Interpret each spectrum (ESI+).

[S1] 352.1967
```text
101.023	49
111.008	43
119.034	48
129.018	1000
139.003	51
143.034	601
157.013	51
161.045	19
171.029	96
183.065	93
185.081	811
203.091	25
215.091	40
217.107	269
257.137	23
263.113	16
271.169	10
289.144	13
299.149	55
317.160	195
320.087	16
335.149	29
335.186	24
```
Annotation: Ion C15H30NO8+, likely [M+NH4]+ of C15H26O8; structure open. Retention 421 s.

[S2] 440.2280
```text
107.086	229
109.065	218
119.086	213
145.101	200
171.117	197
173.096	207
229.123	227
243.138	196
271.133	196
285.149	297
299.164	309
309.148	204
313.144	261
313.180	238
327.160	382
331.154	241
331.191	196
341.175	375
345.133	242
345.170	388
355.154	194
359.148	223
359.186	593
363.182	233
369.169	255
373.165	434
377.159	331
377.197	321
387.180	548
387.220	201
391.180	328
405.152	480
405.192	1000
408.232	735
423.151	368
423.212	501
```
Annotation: Ion C22H34NO8+, likely [M+NH4]+ of C22H30O8; structure open. Retention 421 s.

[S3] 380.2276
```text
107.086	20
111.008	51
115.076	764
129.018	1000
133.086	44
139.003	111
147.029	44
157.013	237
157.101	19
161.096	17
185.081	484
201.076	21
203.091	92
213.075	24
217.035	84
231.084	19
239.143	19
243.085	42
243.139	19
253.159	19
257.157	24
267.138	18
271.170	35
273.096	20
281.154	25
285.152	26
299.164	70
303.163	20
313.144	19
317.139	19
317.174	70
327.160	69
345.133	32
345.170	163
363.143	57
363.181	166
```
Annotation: Ion C17H34NO8+, likely [M+NH4]+ of C17H30O8; structure open. Retention 422 s.

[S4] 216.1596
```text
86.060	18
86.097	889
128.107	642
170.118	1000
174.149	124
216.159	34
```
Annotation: [M+H]+ of C11H21NO3: Ethyl 3-(N-butylacetamido)propionate, CCCCN(CCC(=O)OCC)C(C)=O. Retention 422 s.
Candidates for C11H21NO3 [M+H]+, with the chance of each: Ethyl 3-(N-butylacetamido)propionate, CCCCN(CCC(=O)OCC)C(C)=O: 96% | none of these: 4%

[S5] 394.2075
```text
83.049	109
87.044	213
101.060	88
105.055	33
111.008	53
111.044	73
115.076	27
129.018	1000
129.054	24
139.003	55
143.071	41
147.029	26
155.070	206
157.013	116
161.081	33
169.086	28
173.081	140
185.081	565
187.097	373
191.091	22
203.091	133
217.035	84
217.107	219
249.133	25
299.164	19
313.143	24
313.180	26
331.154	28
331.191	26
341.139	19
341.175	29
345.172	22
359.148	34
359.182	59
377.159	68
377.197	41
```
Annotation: Ion C17H32NO9+, likely [M+NH4]+ of C17H28O9; structure open. Class: Carboxylic acids and derivatives. Retention 422 s.

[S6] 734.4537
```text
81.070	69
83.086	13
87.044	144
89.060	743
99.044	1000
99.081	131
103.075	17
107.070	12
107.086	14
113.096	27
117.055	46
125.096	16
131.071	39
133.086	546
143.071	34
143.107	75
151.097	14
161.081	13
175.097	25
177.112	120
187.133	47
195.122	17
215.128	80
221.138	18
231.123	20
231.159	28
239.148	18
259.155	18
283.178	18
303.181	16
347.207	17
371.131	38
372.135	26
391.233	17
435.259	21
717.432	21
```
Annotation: Ion C33H68NO16+, likely [M+NH4]+ of C33H64O16; structure open. Retention 423 s.

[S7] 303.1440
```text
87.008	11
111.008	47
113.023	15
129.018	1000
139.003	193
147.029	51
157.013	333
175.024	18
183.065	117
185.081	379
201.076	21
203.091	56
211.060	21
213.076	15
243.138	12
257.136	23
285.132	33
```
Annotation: The ion is C14H23O7+. Retention 424 s.

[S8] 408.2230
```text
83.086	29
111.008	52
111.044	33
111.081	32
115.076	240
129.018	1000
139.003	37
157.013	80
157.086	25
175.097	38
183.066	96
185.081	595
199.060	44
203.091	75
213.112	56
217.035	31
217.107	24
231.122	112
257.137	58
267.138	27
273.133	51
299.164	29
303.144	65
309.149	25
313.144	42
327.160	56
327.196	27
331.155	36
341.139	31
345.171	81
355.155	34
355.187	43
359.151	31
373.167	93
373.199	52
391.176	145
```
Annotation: Ion C18H34NO9+, likely [M+NH4]+ of C18H30O9; structure open. Retention 424 s.

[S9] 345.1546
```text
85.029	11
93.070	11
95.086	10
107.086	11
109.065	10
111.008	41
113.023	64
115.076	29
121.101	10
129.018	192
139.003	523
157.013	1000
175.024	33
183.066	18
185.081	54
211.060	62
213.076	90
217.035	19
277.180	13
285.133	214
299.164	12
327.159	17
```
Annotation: The ion is C16H25O8+. Class: Carboxylic acids and derivatives. Retention 424 s.

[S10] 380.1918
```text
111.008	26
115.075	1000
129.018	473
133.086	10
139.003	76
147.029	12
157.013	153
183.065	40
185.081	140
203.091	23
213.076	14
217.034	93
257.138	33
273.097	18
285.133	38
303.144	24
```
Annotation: Ion C16H30NO9+, likely [M+NH4]+ of C16H26O9; structure open. Retention 426 s.

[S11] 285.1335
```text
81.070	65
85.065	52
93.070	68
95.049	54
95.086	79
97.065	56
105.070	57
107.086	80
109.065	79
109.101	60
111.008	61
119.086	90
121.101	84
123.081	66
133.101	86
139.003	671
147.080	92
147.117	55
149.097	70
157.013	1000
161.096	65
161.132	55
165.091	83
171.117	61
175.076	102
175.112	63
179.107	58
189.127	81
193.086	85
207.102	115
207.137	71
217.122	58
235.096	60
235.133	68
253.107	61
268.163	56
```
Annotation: The ion is C14H21O6+. Retention 427 s.

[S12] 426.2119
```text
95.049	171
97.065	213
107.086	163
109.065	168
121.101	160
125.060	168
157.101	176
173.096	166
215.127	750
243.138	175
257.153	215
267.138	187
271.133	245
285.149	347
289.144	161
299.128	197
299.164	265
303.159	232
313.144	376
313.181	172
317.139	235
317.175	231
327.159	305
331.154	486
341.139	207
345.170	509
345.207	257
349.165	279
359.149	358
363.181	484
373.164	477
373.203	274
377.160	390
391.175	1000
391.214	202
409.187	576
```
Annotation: Ion C21H32NO8+, likely [M+NH4]+ of C21H28O8; structure open. Retention 428 s.

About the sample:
Source given for the study: environmental samples
Instrument: Q Exactive
Preparation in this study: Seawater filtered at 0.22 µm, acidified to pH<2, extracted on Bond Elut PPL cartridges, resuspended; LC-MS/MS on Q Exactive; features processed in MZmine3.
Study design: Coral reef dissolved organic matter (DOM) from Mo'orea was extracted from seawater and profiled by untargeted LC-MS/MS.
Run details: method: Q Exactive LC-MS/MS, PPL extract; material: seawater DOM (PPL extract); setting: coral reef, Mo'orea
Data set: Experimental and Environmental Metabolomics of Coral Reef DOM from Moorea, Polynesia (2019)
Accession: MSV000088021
